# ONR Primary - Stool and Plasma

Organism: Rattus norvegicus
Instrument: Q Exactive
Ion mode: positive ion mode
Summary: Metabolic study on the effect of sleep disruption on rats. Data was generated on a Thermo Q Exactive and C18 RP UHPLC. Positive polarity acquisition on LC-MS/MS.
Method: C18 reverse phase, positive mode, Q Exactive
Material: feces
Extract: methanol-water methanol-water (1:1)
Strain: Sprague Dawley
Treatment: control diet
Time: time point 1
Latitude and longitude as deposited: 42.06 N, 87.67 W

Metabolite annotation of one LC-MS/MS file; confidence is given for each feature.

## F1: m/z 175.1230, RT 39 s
70.0658 (1), 94.0655 (8, C6H8N+ loss of C5H7N), 108.0812 (1), 120.0808 (2, C8H10N+ loss of C3H5N), 132.0807 (2, C9H10N+ loss of C2H5N), 134.0965 (1), 143.0729 (2), 146.0963 (1), 147.0915 (1), 148.1119 (35, C10H14N+ loss of HCN), 149.1155 (2), 158.0963 (15, C11H12N+ loss of NH3), 159.1004 (1), 160.0993 (2), 175.1228 (100, C11H15N2+ (precursor))
The ion is C11H15N2+. May be an in-source fragment. (p = 0.97)

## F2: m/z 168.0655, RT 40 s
67.0549 (4), 69.0705 (100, C5H9+ loss of C3HNO3), 70.0657 (19, C4H8N+ loss of C4H2O3), 84.0814 (13, C5H10N+ loss of C3O3), 94.0656 (4), 95.0494 (8, C6H7O+ loss of C2H3NO2), 97.0651 (9, C6H9O+ loss of C2HNO2), 97.0755 (3), 98.0608 (4, C5H8NO+ loss of C3H2O2), 108.0134 (3), 112.0759 (32, C6H10NO+ loss of C2O2), 116.9663 (5), 121.0844 (9), 122.0602 (6, C7H8NO+ loss of CH2O2), 123.0443 (13, C7H7O2+ loss of CH3NO), 125.0709 (11), 126.0551 (22, C6H8NO2+ loss of C2H2O), 138.0550 (4), 139.9821 (6), 140.0340 (20, C6H6NO3+ loss of C2H4), 140.0705 (91, C7H10NO2+ loss of CO), 141.0387 (4), 141.0741 (5), 150.0904 (5), 168.0655 (35, C8H10NO3+ (precursor))
The ion is C8H10NO3+. (p = 0.99)

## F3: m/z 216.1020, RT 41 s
70.0658 (15, C4H8N+ loss of C9H6O2), 72.0814 (2), 84.0814 (7, C5H10N+ loss of C8H4O2), 86.0970 (3), 93.0703 (4), 96.0448 (23, C5H6NO+ loss of C8H8O), 114.0374 (3), 121.0650 (100, C8H9O+ loss of C5H5NO), 122.0683 (4), 198.0762 (3), 216.1019 (16, C13H14NO2+ (precursor))
The ion is C13H14NO2+. (p = 1.00)

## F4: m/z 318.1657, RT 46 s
70.0659 (19, C4H8N+), 72.0815 (11, C4H10N+), 74.0240 (8, C2H4NO2+), 84.0450 (17, C4H6NO+), 84.0812 (53, C5H10N+), 86.0970 (100, C5H12N+), 104.0528 (7), 110.0717 (9, C5H8N3+), 116.0710 (18, C5H10NO2+), 120.0809 (8, C8H10N+ loss of C5H14N2O6), 129.1022 (15, C6H13N2O+ loss of C7H11NO5), 130.0867 (17, C6H12NO2+ loss of C7H12N2O4), 132.1018 (18, C6H14NO2+ loss of C7H10N2O4), 135.1474 (7), 141.0657 (21, C6H9N2O2+ loss of C7H15NO4), 143.1180 (24, C7H15N2O+ loss of C6H9NO5), 147.1131 (8, C6H15N2O2+ loss of C7H9NO4), 158.0910 (8), 159.0763 (24, C6H11N2O3+ loss of C7H13NO3), 187.0717 (23, C7H11N2O4+ loss of C6H13NO2), 189.1237 (13, C8H17N2O3+ loss of C5H7NO3), 201.1234 (76, C9H17N2O3+ loss of C4H7NO3), 210.9811 (7), 211.0868 (44), 229.1173 (15), 233.8949 (8), 247.1285 (10, C10H19N2O5+ loss of C3H5NO), 300.1043 (8), 301.1190 (56)
Likely formula C13H23N3O6 ([M+H]+, ion C13H24N3O6+). (p = 0.97)

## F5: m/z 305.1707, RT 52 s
56.0503 (7, C3H6N+), 61.0114 (6), 70.0657 (12, C4H8N+), 72.0814 (9, C4H10N+), 82.0655 (10, C5H8N+), 84.0445 (7, C4H6NO+), 84.0813 (34, C5H10N+), 86.0969 (29, C5H12N+), 100.0760 (100, C5H10NO+), 110.0720 (9), 116.0708 (15, C5H10NO2+ loss of C8H15NO4), 128.0704 (8, C6H10NO2+ loss of C7H15NO4), 130.0862 (14, C6H12NO2+ loss of C7H13NO4), 132.1022 (14, C6H14NO2+ loss of C7H11NO4), 146.0811 (75, C6H12NO3+ loss of C7H13NO3), 158.1192 (6), 172.0396 (10), 188.1096 (6), 190.0493 (11), 259.1651 (22, C12H23N2O4+ loss of CH2O2), 287.1616 (12, C13H23N2O5+ loss of H2O)
Likely formula C13H24N2O6 ([M+H]+, ion C13H25N2O6+). Class: Carboxylic acids and derivatives. (p = 0.98).
Structure candidates for C13H24N2O6 [M+H]+, most likely first: CCC(C)C(NC(=O)C(NC(C)C(=O)O)C(C)O)C(=O)O (in silico): 0.05; CCC(C)C(NC(=O)C(C)NC(C(=O)O)C(C)O)C(=O)O (in silico): 0.05; other: 0.90

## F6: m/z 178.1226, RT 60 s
56.9655 (6), 58.0659 (19, C3H8N+ loss of C8H8O), 84.0814 (14, C5H10N+ loss of C6H6O), 88.0224 (6), 91.0547 (15, C7H7+ loss of C4H9NO), 119.0494 (45, C8H7O+ loss of C3H9N), 133.8384 (5), 136.0757 (9, C8H10NO+ loss of C3H6), 162.1277 (5), 172.9533 (7), 178.1225 (100, C11H16NO+ (precursor))
The ion is C11H16NO+. (p = 1.00).
Structure candidates for C11H16NO [M]+, most likely first: (2-formylphenyl)methyl-trimethylazanium, C[N+](C)(C)Cc1ccccc1C=O: 0.38; (3-formylphenyl)methyl-trimethylazanium, C[N+](C)(C)Cc1cccc(C=O)c1: 0.18; trimethyl(phenacyl)azanium, C[N+](C)(C)CC(=O)c1ccccc1: 0.08; (4-formylphenyl)methyl-trimethylazanium, C[N+](C)(C)Cc1ccc(C=O)cc1: 0.05; other: 0.31

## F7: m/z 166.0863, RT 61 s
71.0766 (4), 84.0812 (11, C5H10N+ loss of C4H2O2), 84.9603 (10), 119.0494 (9, C8H7O+ loss of CH5NO), 120.0809 (100, C8H10N+ loss of CH2O2), 123.0444 (11, C7H7O2+ loss of C2H5N), 142.9666 (7), 148.1120 (14), 149.0217 (5), 166.0864 (16, C9H12NO2+ (precursor))
Likely formula C9H11NO2 ([M+H]+, ion C9H12NO2+). (p = 0.99).
Structure candidates for C9H11NO2 [M+H]+, most likely first: Phenylalanine, NC(Cc1ccccc1)C(=O)O: 0.16; other: 0.84

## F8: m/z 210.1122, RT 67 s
53.0000 (6), 62.0607 (6, C2H8NO+ loss of C9H8O2), 69.0705 (9, C5H9+ loss of C6H7NO3), 70.0659 (9, C4H8N+ loss of C7H8O3), 71.0500 (7, C4H7O+ loss of C7H9NO2), 72.0814 (15, C4H10N+ loss of C7H6O3), 81.0343 (9, C5H5O+ loss of C6H11NO2), 81.0533 (6), 84.0814 (38, C5H10N+ loss of C6H6O3), 87.0901 (6), 96.0450 (67, C5H6NO+ loss of C6H10O2), 122.0967 (18, C8H12N+ loss of C3H4O3), 139.1342 (8), 148.1114 (14, C10H14N+ loss of CH2O3), 149.0229 (7), 149.0600 (11, C9H9O2+ loss of C2H7NO), 151.0394 (7, C8H7O3+ loss of C3H9N), 152.0344 (12, C7H6NO3+ loss of C4H10), 164.1069 (28, C10H14NO+ loss of CH2O2), 186.9649 (10), 187.0077 (20), 200.8557 (7), 210.1114 (100, C11H16NO3+ (precursor))
The ion is C11H16NO3+. Class: Carboxylic acids and derivatives. (p = 0.98).
Structure candidates for C11H15NO3 [M+H]+, most likely first: 1-(furan-2-ylmethylamino)cyclopentane-1-carboxylic acid, O=C(O)C1(NCc2ccco2)CCCC1: 0.12; CCC(C)C(C(=O)O)n1ccccc1=O (in silico): 0.10; 2-(2-formylpyrrol-1-yl)-3-methylpentanoic acid, CCC(C)C(C(=O)O)n1cccc1C=O: 0.03; other: 0.75

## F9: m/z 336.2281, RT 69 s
60.0562 (5), 70.0661 (7, C4H8N+), 72.0814 (5, C4H10N+), 84.0815 (20, C5H10N+), 86.0971 (7, C5H12N+), 100.0760 (20, C5H10NO+), 107.0495 (17, C7H7O+), 114.0911 (10, C6H12NO+), 123.0791 (9), 129.1017 (4, C6H13N2O+), 130.0867 (5, C6H12NO2+), 150.8481 (4), 202.0866 (5), 206.1174 (100, C12H16NO2+ loss of C6H14N2O), 207.1213 (6), 336.2282 (88, C18H30N3O3+ (precursor))
Likely formula C18H29N3O3 ([M+H]+, ion C18H30N3O3+). Class: Phenols. (p = 0.93).
Structure candidates for C18H29N3O3 [M+H]+, most likely first: CC(=O)NCCCCNCCCNC(=O)CCc1ccc(O)cc1 (in silico): 0.20; CC(=O)NCCCNCCCCNC(=O)CCc1ccc(O)cc1 (in silico): 0.03; other: 0.77

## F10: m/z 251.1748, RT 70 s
52.8994 (5), 70.0659 (10, C4H8N+ loss of C10H15NO2), 72.0816 (8, C4H10N+ loss of C10H13NO2), 84.0813 (32, C5H10N+ loss of C9H13NO2), 86.0969 (100, C5H12N+ loss of C9H11NO2), 121.0651 (6, C8H9O+ loss of C6H14N2O), 130.0868 (8, C6H12NO2+ loss of C8H11N), 149.0595 (14, C9H9O2+ loss of C5H14N2), 215.0807 (14), 233.0920 (11), 234.1491 (16, C14H20NO2+ loss of NH3), 251.1748 (64, C14H23N2O2+ (precursor))
Likely formula C14H22N2O2 ([M+H]+, ion C14H23N2O2+). (p = 0.91).
Structure candidates for C14H22N2O2 [M+H]+, most likely first: NCCCCCNC(=O)CCc1ccccc1O (in silico): 0.14; NCCCCCNC(=O)CCc1ccc(O)cc1 (in silico): 0.07; other: 0.79

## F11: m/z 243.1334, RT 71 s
70.0658 (11, C4H8N+ loss of C7H11NO4), 72.0815 (9, C4H10N+ loss of C7H9NO4), 84.0450 (65, C4H6NO+ loss of C7H13NO3), 84.0815 (52, C5H10N+ loss of C6H9NO4), 86.0969 (100, C5H12N+ loss of C6H7NO4), 93.0119 (6), 102.0291 (6), 112.1137 (7), 129.0027 (7), 129.0656 (10, C5H9N2O2+ loss of C6H10O2), 129.1024 (10, C6H13N2O+ loss of C5H6O3), 132.1021 (54, C6H14NO2+ loss of C5H5NO2), 180.1019 (42, C10H14NO2+ loss of CH5NO2), 184.1113 (8), 197.1284 (37, C10H17N2O2+ loss of CH2O2), 220.7542 (8), 226.1074 (11, C11H16NO4+ loss of NH3)
The ion is C11H19N2O4+. Class: Carboxylic acids and derivatives. (p = 1.00)

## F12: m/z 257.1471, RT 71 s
69.0703 (2), 70.0658 (3), 74.0970 (3), 84.0813 (9, C5H10N+ loss of C5H12NNaO4), 86.0971 (3), 110.0717 (3), 122.9701 (2), 126.0550 (5, C6H8NO2+ loss of C4H14NNaO2), 133.0323 (3), 140.0681 (100, C5H11NNaO2+ loss of C5H11NO2), 141.0710 (3), 164.0709 (11), 164.1615 (2), 169.0486 (3), 193.0069 (2), 206.1193 (2), 212.0726 (3), 257.1486 (5, C10H22N2NaO4+ (precursor))
The ion is C10H22N2NaO4+. (p = 0.90)
